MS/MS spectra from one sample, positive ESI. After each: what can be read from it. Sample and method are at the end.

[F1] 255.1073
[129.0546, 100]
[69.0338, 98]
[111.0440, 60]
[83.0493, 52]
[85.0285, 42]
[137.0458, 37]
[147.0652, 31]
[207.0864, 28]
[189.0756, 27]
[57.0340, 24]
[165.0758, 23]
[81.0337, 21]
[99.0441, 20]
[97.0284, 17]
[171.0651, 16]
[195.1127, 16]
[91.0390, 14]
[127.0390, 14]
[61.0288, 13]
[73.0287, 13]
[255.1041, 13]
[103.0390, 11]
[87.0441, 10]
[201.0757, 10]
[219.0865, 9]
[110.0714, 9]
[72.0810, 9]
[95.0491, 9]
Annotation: Ion C9H19O8+, likely [M+H]+ of C9H18O8; structure open. Eluted at 0.4 min.
Possible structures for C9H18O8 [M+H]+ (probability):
  O=C(CCO)OCC(O)C(O)C(O)C(O)CO (in silico), p=0.10
  CC(O)C(=O)OCC(O)C(O)C(O)C(O)CO, p=0.07
  CC(OCC(O)C(O)C(O)C(O)CO)C(=O)O, p=0.04
  OCC(O)C(O)C1OC(CO)C(O)C(O)C1O, p=0.03
  none of these, p=0.76
Assigned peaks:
  57.0340 = C3H5O+
  61.0288 = C2H5O2+
  69.0338 = C4H5O+
  73.0287 = C3H5O2+
  81.0337 = C5H5O+
  83.0493 = C5H7O+
  85.0285 = C4H5O2+
  87.0441 = C4H7O2+
  91.0390 = C3H7O3+
  95.0491 = C6H7O+
  97.0284 = C5H5O2+
  99.0441 = C5H7O2+
  103.0390 = C4H7O3+
  111.0440 = C6H7O2+
  127.0390 = C6H7O3+
  129.0546 = C6H9O3+
  147.0652 = C6H11O4+
  165.0758 = C6H13O5+ loss of C3H6O3
  171.0651 = C8H11O4+ loss of CH8O4
  189.0756 = C8H13O5+ loss of CH6O3
  201.0757 = C9H13O5+ loss of 3 H2O
  207.0864 = C8H15O6+ loss of CH4O2
  219.0865 = C9H15O6+ loss of 2 H2O

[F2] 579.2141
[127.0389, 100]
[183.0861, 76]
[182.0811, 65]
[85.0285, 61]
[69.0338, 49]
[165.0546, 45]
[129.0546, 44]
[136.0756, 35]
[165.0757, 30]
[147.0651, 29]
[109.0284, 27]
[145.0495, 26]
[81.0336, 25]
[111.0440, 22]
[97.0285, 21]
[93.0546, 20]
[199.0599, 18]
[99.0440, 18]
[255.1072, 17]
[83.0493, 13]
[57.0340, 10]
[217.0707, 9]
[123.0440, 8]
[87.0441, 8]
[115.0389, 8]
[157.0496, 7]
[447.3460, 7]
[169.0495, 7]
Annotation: Ion C21H39O18+, likely [M+H]+ of C21H38O18; structure open. Eluted at 0.4 min.
Assigned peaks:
  57.0340 = C3H5O+
  69.0338 = C4H5O+
  81.0336 = C5H5O+
  83.0493 = C5H7O+
  85.0285 = C4H5O2+
  87.0441 = C4H7O2+
  93.0546 = C3H9O3+
  97.0285 = C5H5O2+
  99.0440 = C5H7O2+
  109.0284 = C6H5O2+
  111.0440 = C6H7O2+
  115.0389 = C5H7O3+
  123.0440 = C7H7O2+
  127.0389 = C6H7O3+
  129.0546 = C6H9O3+
  145.0495 = C6H9O4+
  147.0651 = C6H11O4+
  157.0496 = C7H9O4+
  165.0546 = C9H9O3+
  165.0757 = C6H13O5+
  169.0495 = C8H9O4+
  183.0861 = C6H15O6+
  199.0599 = C9H11O5+
  217.0707 = C9H13O6+
  255.1072 = C9H19O8+

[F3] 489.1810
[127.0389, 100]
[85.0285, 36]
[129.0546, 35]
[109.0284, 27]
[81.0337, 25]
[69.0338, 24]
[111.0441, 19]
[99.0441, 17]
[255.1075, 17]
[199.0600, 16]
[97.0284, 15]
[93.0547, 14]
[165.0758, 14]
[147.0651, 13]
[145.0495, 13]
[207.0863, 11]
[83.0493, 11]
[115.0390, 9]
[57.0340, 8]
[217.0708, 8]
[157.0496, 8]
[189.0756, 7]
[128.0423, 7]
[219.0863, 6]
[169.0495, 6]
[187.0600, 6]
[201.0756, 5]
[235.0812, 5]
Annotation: Ion C18H33O15+, likely [M+H]+ of C18H32O15; structure open. Eluted at 0.4 min.
Assigned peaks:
  57.0340 = C3H5O+
  69.0338 = C4H5O+
  81.0337 = C5H5O+
  83.0493 = C5H7O+
  85.0285 = C4H5O2+
  93.0547 = C3H9O3+
  97.0284 = C5H5O2+
  99.0441 = C5H7O2+
  109.0284 = C6H5O2+
  111.0441 = C6H7O2+
  115.0390 = C5H7O3+
  127.0389 = C6H7O3+
  129.0546 = C6H9O3+
  145.0495 = C6H9O4+
  147.0651 = C6H11O4+
  157.0496 = C7H9O4+
  165.0758 = C6H13O5+
  169.0495 = C8H9O4+
  187.0600 = C8H11O5+
  189.0756 = C8H13O5+
  199.0600 = C9H11O5+
  201.0756 = C9H13O5+
  207.0863 = C8H15O6+
  217.0708 = C9H13O6+
  219.0863 = C9H15O6+
  235.0812 = C9H15O7+
  255.1075 = C9H19O8+

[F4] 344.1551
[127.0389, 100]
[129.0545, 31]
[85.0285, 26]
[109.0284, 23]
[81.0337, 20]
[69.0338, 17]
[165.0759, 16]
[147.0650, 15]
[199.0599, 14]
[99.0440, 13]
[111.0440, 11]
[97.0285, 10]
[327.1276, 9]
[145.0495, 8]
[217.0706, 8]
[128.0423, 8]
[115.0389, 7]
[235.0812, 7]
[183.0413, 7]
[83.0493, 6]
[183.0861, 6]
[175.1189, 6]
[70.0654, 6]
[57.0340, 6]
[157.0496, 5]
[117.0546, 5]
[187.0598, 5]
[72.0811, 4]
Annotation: Ion C12H26NO10+, likely [M+NH4]+ of C12H22O10; structure open. Eluted at 0.4 min.
Assigned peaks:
  57.0340 = C3H5O+
  69.0338 = C4H5O+
  81.0337 = C5H5O+
  83.0493 = C5H7O+
  85.0285 = C4H5O2+
  97.0285 = C5H5O2+
  99.0440 = C5H7O2+
  109.0284 = C6H5O2+
  111.0440 = C6H7O2+
  115.0389 = C5H7O3+
  117.0546 = C5H9O3+
  127.0389 = C6H7O3+
  129.0545 = C6H9O3+
  145.0495 = C6H9O4+
  147.0650 = C6H11O4+
  157.0496 = C7H9O4+
  165.0759 = C6H13O5+
  183.0861 = C6H15O6+
  187.0598 = C8H11O5+
  199.0599 = C9H11O5+
  217.0706 = C9H13O6+
  235.0812 = C9H15O7+
  327.1276 = C12H23O10+ loss of NH3

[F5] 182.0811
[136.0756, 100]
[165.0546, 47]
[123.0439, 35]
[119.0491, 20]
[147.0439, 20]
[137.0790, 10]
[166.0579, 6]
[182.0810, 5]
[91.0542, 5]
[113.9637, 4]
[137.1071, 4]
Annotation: [M+H]+ of Tyrosine (C9H11NO3); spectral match. NC(Cc1ccc(O)cc1)C(=O)O. (Organic acids and derivatives / Carboxylic acids and derivatives). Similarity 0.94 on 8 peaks. Eluted at 0.4 min.
Assigned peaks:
  91.0542 = C7H7+ loss of C2H5NO3
  119.0491 = C8H7O+ loss of CH5NO2
  123.0439 = C7H7O2+ loss of C2H5NO
  136.0756 = C8H10NO+ loss of CH2O2
  147.0439 = C9H7O2+ loss of H2O + NH3
  165.0546 = C9H9O3+ loss of NH3
  182.0810 = precursor

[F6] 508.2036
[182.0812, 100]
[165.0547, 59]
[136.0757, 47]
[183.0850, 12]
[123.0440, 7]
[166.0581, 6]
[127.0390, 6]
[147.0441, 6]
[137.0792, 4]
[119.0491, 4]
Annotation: No confident match or formula. Eluted at 0.4 min.

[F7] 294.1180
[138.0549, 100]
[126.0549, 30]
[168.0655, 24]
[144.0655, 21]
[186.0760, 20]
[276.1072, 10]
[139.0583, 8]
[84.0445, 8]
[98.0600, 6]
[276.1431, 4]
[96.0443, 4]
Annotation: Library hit: N-Acetylmuramic Acid; C11H19NO8; [M+H]+; O1C(O)C(NC(C)=O)C(OC(C)C(=O)O)C(O)C1CO. Belongs to Organic oxygen compounds / Organooxygen compounds. Eluted at 0.4 min.
Assigned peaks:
  84.0445 = C4H6NO+
  96.0443 = C5H6NO+
  98.0600 = C5H8NO+
  126.0549 = C6H8NO2+
  138.0549 = C7H8NO2+
  144.0655 = C6H10NO3+
  168.0655 = C8H10NO3+
  186.0760 = C8H12NO4+
  276.1072 = C11H18NO7+ loss of H2O

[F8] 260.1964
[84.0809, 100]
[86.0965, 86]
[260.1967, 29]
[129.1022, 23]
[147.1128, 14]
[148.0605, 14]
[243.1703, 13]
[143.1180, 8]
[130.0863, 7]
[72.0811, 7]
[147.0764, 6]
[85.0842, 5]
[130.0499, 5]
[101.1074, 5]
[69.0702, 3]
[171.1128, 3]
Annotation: Ion C12H26N3O3+, likely [M+H]+ of C12H25N3O3; structure open. Class: Carboxylic acids and derivatives. Eluted at 0.4 min.
Possible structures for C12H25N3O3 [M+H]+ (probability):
  isoleucyl-lysine, CCC(C)C(N)C(=O)NC(CCCCN)C(=O)O, p=0.17
  leucyllysine, CC(C)CC(N)C(=O)NC(CCCCN)C(=O)O, p=0.10
  H-Lys-Leu-OH, CC(C)CC(NC(=O)C(N)CCCCN)C(=O)O, p=0.04
  Lysyl-Isoleucine, CCC(C)C(NC(=O)C(N)CCCCN)C(=O)O, p=0.04
  none of these, p=0.65
Assigned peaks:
  72.0811 = C4H10N+
  84.0809 = C5H10N+
  86.0965 = C5H12N+
  101.1074 = C5H13N2+
  129.1022 = C6H13N2O+
  130.0499 = C5H8NO3+
  130.0863 = C6H12NO2+
  143.1180 = C7H15N2O+
  147.0764 = C5H11N2O3+
  147.1128 = C6H15N2O2+
  243.1703 = C12H23N2O3+ loss of NH3
  260.1967 = precursor

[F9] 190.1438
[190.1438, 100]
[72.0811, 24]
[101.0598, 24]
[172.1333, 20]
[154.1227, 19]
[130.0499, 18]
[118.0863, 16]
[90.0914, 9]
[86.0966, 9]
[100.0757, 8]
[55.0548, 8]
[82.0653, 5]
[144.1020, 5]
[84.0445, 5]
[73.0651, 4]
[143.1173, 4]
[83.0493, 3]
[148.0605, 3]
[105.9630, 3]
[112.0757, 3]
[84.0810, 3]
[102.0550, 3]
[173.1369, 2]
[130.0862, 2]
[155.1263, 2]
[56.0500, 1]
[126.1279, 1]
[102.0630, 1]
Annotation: Ion C9H20NO3+, likely [M+H]+ of C9H19NO3; structure open. Eluted at 0.4 min.
Assigned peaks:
  55.0548 = C4H7+
  56.0500 = C3H6N+
  72.0811 = C4H10N+
  73.0651 = C4H9O+
  82.0653 = C5H8N+
  83.0493 = C5H7O+
  84.0445 = C4H6NO+
  84.0810 = C5H10N+
  86.0966 = C5H12N+
  90.0914 = C4H12NO+
  100.0757 = C5H10NO+ loss of C4H10O2
  101.0598 = C5H9O2+ loss of C4H11NO
  102.0550 = C4H8NO2+ loss of C5H12O
  112.0757 = C6H10NO+ loss of C3H10O2
  118.0863 = C5H12NO2+ loss of C4H8O
  126.1279 = C8H16N+ loss of CH2O2 + H2O
  130.0862 = C6H12NO2+ loss of C3H8O
  144.1020 = C7H14NO2+ loss of C2H6O
  154.1227 = C9H16NO+ loss of 2 H2O
  172.1333 = C9H18NO2+ loss of H2O
  190.1438 = precursor

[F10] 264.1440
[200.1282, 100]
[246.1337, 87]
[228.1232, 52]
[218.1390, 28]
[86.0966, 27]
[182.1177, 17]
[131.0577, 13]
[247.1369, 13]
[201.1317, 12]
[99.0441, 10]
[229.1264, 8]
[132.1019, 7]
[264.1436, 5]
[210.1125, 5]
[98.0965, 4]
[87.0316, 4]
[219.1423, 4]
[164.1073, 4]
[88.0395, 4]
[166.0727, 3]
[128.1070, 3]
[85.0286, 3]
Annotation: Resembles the [M+H]+ spectrum of a known compound (CC(C)CC(NC(C=O)C(O)C(O)C(O)CO)C(=O)O, m/z 294.1547); the precursor differs by -CH2O. Ion C11H22NO6+, neutral C11H21NO6. The link is tentative. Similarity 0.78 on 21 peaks. Eluted at 0.4 min.
Assigned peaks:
  85.0286 = C4H5O2+
  86.0966 = C5H12N+
  88.0395 = C3H6NO2+
  98.0965 = C6H12N+
  99.0441 = C5H7O2+
  128.1070 = C7H14NO+
  132.1019 = C6H14NO2+
  164.1073 = C10H14NO+
  182.1177 = C10H16NO2+ loss of CH6O4
  200.1282 = C10H18NO3+ loss of CH2O2 + H2O
  210.1125 = C11H16NO3+ loss of 3 H2O
  218.1390 = C10H20NO4+ loss of CH2O2
  228.1232 = C11H18NO4+ loss of 2 H2O
  246.1337 = C11H20NO5+ loss of H2O
  264.1436 = precursor

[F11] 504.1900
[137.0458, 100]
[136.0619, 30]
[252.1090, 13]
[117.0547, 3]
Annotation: No confident match or formula. Eluted at 0.4 min.

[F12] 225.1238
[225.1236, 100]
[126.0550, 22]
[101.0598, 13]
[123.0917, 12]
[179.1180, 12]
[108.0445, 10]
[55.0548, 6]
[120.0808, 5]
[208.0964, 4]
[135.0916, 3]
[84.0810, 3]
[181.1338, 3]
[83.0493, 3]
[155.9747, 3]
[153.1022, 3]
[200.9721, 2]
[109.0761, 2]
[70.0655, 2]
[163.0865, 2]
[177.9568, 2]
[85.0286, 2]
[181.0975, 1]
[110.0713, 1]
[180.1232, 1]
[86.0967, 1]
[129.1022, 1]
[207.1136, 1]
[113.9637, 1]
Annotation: Ion C11H17N2O3+, likely [M+H]+ of C11H16N2O3; structure open. Eluted at 0.4 min.
Assigned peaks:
  55.0548 = C4H7+
  70.0655 = C4H8N+
  83.0493 = C5H7O+
  84.0810 = C5H10N+
  85.0286 = C4H5O2+
  86.0967 = C5H12N+
  101.0598 = C5H9O2+
  108.0445 = C6H6NO+
  109.0761 = C6H9N2+
  120.0808 = C8H10N+
  123.0917 = C7H11N2+
  126.0550 = C6H8NO2+ loss of C5H9NO
  129.1022 = C6H13N2O+ loss of C5H4O2
  135.0916 = C8H11N2+ loss of C3H6O3
  153.1022 = C8H13N2O+ loss of C3H4O2
  163.0865 = C9H11N2O+ loss of C2H6O2
  179.1180 = C10H15N2O+ loss of CH2O2
  181.0975 = C9H13N2O2+ loss of C2H4O
  181.1338 = C10H17N2O+ loss of CO2
  207.1136 = C11H15N2O2+ loss of H2O
  208.0964 = C11H14NO3+ loss of NH3
  225.1236 = precursor

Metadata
Species: Rattus norvegicus
MS platform: Q Exactive
Sample metadata: material: feces
Study: ONR RatStudy
Repository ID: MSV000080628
